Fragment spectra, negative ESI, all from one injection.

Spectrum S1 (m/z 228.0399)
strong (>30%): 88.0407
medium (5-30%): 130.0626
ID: Ion formula C4H11N3O6P-; adduct and structure open. This ion alone may not settle the call. Elutes at 79 s. Collision energy 40.
Fragment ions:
  88.0407 C3H6NO2-
  130.0626 C4H8N3O2-

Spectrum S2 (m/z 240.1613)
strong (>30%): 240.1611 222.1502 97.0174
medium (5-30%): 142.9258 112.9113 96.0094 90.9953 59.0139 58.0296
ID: Likely formula C13H23NO3 ([M-H]-, ion C13H22NO3-). Elutes at 700 s. Collision energy 40.
Fragment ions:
  58.0296 C2H4NO-
  59.0139 C2H3O2-
  96.0094 C4H2NO2-
  97.0174 C4H3NO2-•
  222.1502 C13H20NO2-
  240.1611 C13H22NO3- precursor

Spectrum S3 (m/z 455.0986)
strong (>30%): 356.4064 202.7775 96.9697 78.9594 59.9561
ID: flavin mononucleotide, Cc1cc2nc3c(O)nc(=O)nc-3n(CC(O)C(O)C(O)COP(=O)(O)O)c2cc1C; C17H21N4O9P, [M-H]-. No standard was run. Likely class: Pteridines and derivatives. Elutes at 450 s. Collision energy 40.
Ranked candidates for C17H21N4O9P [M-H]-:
  flavin mononucleotide, Cc1cc2nc3c(O)nc(=O)nc-3n(CC(O)C(O)C(O)COP(=O)(O)O)c2cc1C (97%)
  none of these (3%)
Fragment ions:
  78.9594 O3P- metaphosphate
  96.9697 H2O4P- dihydrogen phosphate

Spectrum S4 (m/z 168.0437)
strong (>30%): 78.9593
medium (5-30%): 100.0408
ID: Likely formula C4H12NO4P ([M-H]-, ion C4H11NO4P-). Likely class: Organic phosphoric acids and derivatives. Elutes at 72 s. Collision energy 40.
Ranked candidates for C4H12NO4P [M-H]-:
  Demanyl phosphate, CN(C)CCOP(=O)(O)O (34%)
  2-(ethylamino)ethyl dihydrogen phosphate, CCNCCOP(=O)(O)O (5%)
  none of these (61%)
Fragment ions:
  78.9593 O3P-

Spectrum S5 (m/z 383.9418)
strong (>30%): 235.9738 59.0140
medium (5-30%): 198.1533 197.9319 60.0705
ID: No confident match or formula. Elutes at 475 s. Collision energy 40.

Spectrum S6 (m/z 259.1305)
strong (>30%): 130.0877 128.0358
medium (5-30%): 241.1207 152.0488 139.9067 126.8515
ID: Ion formula C11H19N2O5-; adduct and structure open. Likely class: Carboxylic acids and derivatives. Elutes at 210 s. Collision energy 40.
Fragment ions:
  128.0358 C5H6NO3-
  130.0877 C6H12NO2-
  152.0488 C8H8O3-•
  241.1207 C11H17N2O4-

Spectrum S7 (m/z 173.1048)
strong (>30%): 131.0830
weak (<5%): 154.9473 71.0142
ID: Ion formula C6H13N4O2-; adduct and structure open. Likely class: Carboxylic acids and derivatives. Elutes at 92 s. Collision energy 40.
Fragment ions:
  71.0142 C3H3O2-
  131.0830 C5H11N2O2-

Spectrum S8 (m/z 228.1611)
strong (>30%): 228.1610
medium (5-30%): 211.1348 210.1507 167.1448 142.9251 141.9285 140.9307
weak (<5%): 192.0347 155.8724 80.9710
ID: Likely formula C12H23NO3 ([M-H]-, ion C12H22NO3-). Elutes at 602 s. Collision energy 40.
Ranked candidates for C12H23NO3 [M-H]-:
  12-amino-12-oxododecanoic acid, NC(=O)CCCCCCCCCCC(=O)O (in silico) (20%)
  none of these (80%)
Fragment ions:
  167.1448 C11H19O-
  210.1507 C12H20NO2-
  211.1348 C12H19O3-
  228.1610 C12H22NO3- precursor

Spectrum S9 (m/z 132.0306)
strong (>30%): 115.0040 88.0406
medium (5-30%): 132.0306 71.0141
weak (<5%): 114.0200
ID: Ion formula C4H6NO4-; adduct and structure open. Likely class: Carboxylic acids and derivatives. Elutes at 70 s. Collision energy 40.
Fragment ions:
  71.0141 C3H3O2-
  88.0406 C3H6NO2-
  114.0200 C4H4NO3-
  115.0040 C4H3O4-
  132.0306 C4H6NO4- precursor

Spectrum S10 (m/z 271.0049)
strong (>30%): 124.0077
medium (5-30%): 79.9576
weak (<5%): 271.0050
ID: Ion formula C4H12N2NaO6S2-; adduct and structure open. This ion alone may not settle the call. Elutes at 74 s. Collision energy 40.
Fragment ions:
  124.0077 C2H6NO3S-
  271.0050 C4H12N2NaO6S2- precursor

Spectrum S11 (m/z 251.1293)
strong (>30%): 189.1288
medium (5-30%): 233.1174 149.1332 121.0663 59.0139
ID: Likely formula C14H20O4 ([M-H]-, ion C14H19O4-). Elutes at 687 s. Collision energy 40.
Fragment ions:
  59.0139 C2H3O2-
  121.0663 C8H9O-
  149.1332 C11H17-
  189.1288 C13H17O-

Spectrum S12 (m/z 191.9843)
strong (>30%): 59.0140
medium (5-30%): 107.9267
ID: No annotation. Elutes at 280 s. Collision energy 40.

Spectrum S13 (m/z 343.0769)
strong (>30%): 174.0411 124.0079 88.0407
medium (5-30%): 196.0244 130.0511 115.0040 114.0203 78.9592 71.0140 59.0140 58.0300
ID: Ion formula C11H16N2NaO9-; adduct and structure open. Likely class: Carboxylic acids and derivatives. This ion alone may not settle the call. Elutes at 71 s. Collision energy 40.
Fragment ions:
  58.0300 C2H4NO-
  59.0140 C2H3O2-
  71.0140 C3H3O2-
  88.0407 C3H6NO2-
  114.0203 C4H4NO3-
  115.0040 C4H3O4-
  130.0511 C5H8NO3-
  174.0411 C6H8NO5-

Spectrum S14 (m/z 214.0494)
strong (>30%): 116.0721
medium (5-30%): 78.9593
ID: Likely formula C4H12NO4P ([M+HCOO]-, ion C5H13NO6P-). Likely class: Organic phosphoric acids and derivatives. This ion alone may not settle the call. Elutes at 84 s. Collision energy 40.
Fragment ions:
  78.9593 O3P-
  116.0721 C5H10NO2-

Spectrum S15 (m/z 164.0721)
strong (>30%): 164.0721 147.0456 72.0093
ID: Ion formula C9H10NO2-; adduct and structure open. Likely class: Carboxylic acids and derivatives. Elutes at 284 s. Collision energy 40.
Fragment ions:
  72.0093 C2H2NO2-
  147.0456 C9H7O2-
  164.0721 C9H10NO2- precursor

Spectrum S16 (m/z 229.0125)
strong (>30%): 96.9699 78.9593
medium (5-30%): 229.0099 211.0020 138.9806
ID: Ion formula C5H10O8P-; adduct and structure open. Elutes at 70 s. Collision energy 40.
Fragment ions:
  78.9593 O3P-
  96.9699 H2O4P-
  138.9806 C2H4O5P-
  211.0020 C5H8O7P-
  229.0099 C5H10O8P- precursor

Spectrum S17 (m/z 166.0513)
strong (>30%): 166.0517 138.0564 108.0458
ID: Likely formula C8H9NO3 ([M-H]-, ion C8H8NO3-). Elutes at 159 s. Collision energy 40.
Ranked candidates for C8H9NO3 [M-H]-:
  Pyridoxal, Cc1ncc(CO)c(C=O)c1O (20%)
  none of these (80%)
Fragment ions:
  108.0458 C6H6NO-
  138.0564 C7H8NO2-
  166.0517 C8H8NO3- precursor

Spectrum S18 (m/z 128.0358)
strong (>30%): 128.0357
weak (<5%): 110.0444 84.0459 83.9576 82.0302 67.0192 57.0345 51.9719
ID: Ion formula C5H6NO3-; adduct and structure open. Likely class: Carboxylic acids and derivatives. Elutes at 74 s. Collision energy 40.
Fragment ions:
  57.0345 C3H5O-
  67.0192 C4H3O-
  82.0302 C4H4NO-
  84.0459 C4H6NO-
  128.0357 C5H6NO3- precursor

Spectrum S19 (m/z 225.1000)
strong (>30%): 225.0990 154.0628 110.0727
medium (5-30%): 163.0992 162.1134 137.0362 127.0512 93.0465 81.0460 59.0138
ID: Likely formula C9H14N4O3 ([M-H]-, ion C9H13N4O3-). Likely class: Carboxylic acids and derivatives. Elutes at 93 s. Collision energy 40.
Ranked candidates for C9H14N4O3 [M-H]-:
  Alanylhistidine, CC(N)C(=O)NC(Cc1cnc[nH]1)C(=O)O (42%)
  Carnosine, NCCC(=O)NC(Cc1cnc[nH]1)C(=O)O (34%)
  none of these (24%)
Fragment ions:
  59.0138 C2H3O2-
  81.0460 C4H5N2-
  93.0465 C5H5N2-
  110.0727 C5H8N3-
  127.0512 C5H7N2O2-
  137.0362 C6H5N2O2-
  154.0628 C6H8N3O2-
  163.0992 C8H11N4-
  225.0990 C9H13N4O3- precursor

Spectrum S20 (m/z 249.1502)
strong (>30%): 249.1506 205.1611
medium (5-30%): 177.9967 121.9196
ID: Ion formula C15H21O3-; adduct and structure open. Elutes at 713 s. Collision energy 40.
Ranked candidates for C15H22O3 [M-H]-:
  3,5-Di-Tert-Butyl-4-Hydroxybenzoic Acid, CC(C)(C)c1cc(C(=O)O)cc(C(C)(C)C)c1O (25%)
  none of these (75%)
Fragment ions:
  205.1611 C14H21O-
  249.1506 C15H21O3- precursor

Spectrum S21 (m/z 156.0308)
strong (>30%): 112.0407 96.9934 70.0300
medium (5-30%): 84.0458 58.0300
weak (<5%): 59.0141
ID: Ion formula C6H6NO4-; adduct and structure open. Elutes at 69 s. Collision energy 40.
Fragment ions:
  58.0300 C2H4NO-
  59.0141 C2H3O2-
  70.0300 C3H4NO-
  84.0458 C4H6NO-
  96.9934 C4HO3-
  112.0407 C5H6NO2-

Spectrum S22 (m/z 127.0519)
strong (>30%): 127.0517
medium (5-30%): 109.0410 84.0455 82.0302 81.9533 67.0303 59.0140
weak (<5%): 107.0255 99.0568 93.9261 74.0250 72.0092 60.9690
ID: Ion formula C5H7N2O2-; adduct and structure open. Elutes at 76 s. Collision energy 40.
Fragment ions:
  59.0140 C2H3O2-
  67.0303 C3H3N2-
  72.0092 C2H2NO2-
  74.0250 C2H4NO2-
  82.0302 C4H4NO-
  84.0455 C4H6NO-
  99.0568 C4H7N2O-
  109.0410 C5H5N2O-
  127.0517 C5H7N2O2- precursor

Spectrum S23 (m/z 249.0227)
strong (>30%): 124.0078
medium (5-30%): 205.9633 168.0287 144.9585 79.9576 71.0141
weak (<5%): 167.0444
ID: Ion formula C4H13N2O6S2-; adduct and structure open. Elutes at 74 s. Collision energy 40.
Fragment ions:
  71.0141 C3H3O2-
  124.0078 C2H6NO3S-

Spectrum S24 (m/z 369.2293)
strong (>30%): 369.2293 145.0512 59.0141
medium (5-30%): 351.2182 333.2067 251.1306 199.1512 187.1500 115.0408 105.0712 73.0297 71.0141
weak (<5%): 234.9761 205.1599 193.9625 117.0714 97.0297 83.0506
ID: Likely formula C20H34O6 ([M-H]-, ion C20H33O6-). Likely class: Fatty Acyls. Elutes at 658 s. Collision energy 40.
Fragment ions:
  59.0141 C2H3O2-
  71.0141 C3H3O2-
  73.0297 C3H5O2-
  83.0506 C5H7O-
  97.0297 C5H5O2-
  105.0712 C8H9-
  115.0408 C5H7O3-
  117.0714 C9H9-
  145.0512 C6H9O4-
  187.1500 C14H19-
  205.1599 C14H21O-
  251.1306 C14H19O4-
  351.2182 C20H31O5-
  369.2293 C20H33O6- precursor

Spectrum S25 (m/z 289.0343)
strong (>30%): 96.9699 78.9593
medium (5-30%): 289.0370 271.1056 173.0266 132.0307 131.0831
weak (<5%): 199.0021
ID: Likely formula C7H15O10P ([M-H]-, ion C7H14O10P-). Likely class: Organooxygen compounds. Elutes at 69 s. Collision energy 40.
Ranked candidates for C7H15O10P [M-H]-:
  Sedoheptulose 7-phosphate, O=C(CO)C(O)C(O)C(O)C(O)COP(=O)(O)O (49%)
  O=P(O)(O)OCC1OC(O)(CO)C(O)C(O)C1O (4%)
  none of these (47%)
Fragment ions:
  78.9593 O3P-
  96.9699 H2O4P-
  199.0021 C4H8O7P-
  289.0370 C7H14O10P- precursor

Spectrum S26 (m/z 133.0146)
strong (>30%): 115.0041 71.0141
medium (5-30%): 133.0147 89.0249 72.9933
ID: Ion formula C4H5O5-; adduct and structure open. Likely class: Hydroxy acids and derivatives. Elutes at 68 s. Collision energy 40.
Fragment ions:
  71.0141 C3H3O2-
  72.9933 C2HO3-
  89.0249 C3H5O3-
  115.0041 C4H3O4-
  133.0147 C4H5O5- precursor

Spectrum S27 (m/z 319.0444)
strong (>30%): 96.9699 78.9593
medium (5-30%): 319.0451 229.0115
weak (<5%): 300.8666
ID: Likely formula C8H17O11P ([M-H]-, ion C8H16O11P-). Likely class: Organooxygen compounds. Elutes at 69 s. Collision energy 40.
Ranked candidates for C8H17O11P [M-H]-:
  O=C(C(O)C(O)COP(=O)(O)O)C(O)C(O)C(O)CO (in silico) (9%)
  O=P(O)(O)OC1OC(C(O)C(O)CO)C(O)C(O)C1O (4%)
  none of these (87%)
Fragment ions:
  78.9593 O3P-
  96.9699 H2O4P-
  319.0451 C8H16O11P- precursor

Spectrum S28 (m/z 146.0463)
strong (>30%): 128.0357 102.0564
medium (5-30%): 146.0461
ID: Ion formula C5H8NO4-; adduct and structure open. Likely class: Carboxylic acids and derivatives. Elutes at 70 s. Collision energy 40.
Fragment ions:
  102.0564 C4H8NO2-
  128.0357 C5H6NO3-
  146.0461 C5H8NO4- precursor

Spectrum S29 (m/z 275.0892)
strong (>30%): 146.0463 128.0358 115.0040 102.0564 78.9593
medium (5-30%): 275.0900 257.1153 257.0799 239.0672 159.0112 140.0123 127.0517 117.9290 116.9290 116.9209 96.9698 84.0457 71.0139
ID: Ion formula C10H15N2O7-; adduct and structure open. Likely class: Carboxylic acids and derivatives. Elutes at 70 s. Collision energy 40.
Fragment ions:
  71.0139 C3H3O2-
  84.0457 C4H6NO-
  102.0564 C4H8NO2-
  115.0040 C4H3O4-
  127.0517 C5H7N2O2-
  128.0358 C5H6NO3-
  140.0123 C6H4O4-•
  146.0463 C5H8NO4-
  239.0672 C10H11N2O5-
  275.0900 C10H15N2O7- precursor

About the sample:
Species: Mus musculus
MS platform: Thermo Q Exactive HF hybrid Orbitrap
Genotype: wild type
Material: anterior cingulate cortex
Strain: C57 (wild-type control for Shank3b)
This injection: chromatography: Reversed phase; Thermo Hypersil GOLD aQ (100 x 2.1mm,1.9um)
Data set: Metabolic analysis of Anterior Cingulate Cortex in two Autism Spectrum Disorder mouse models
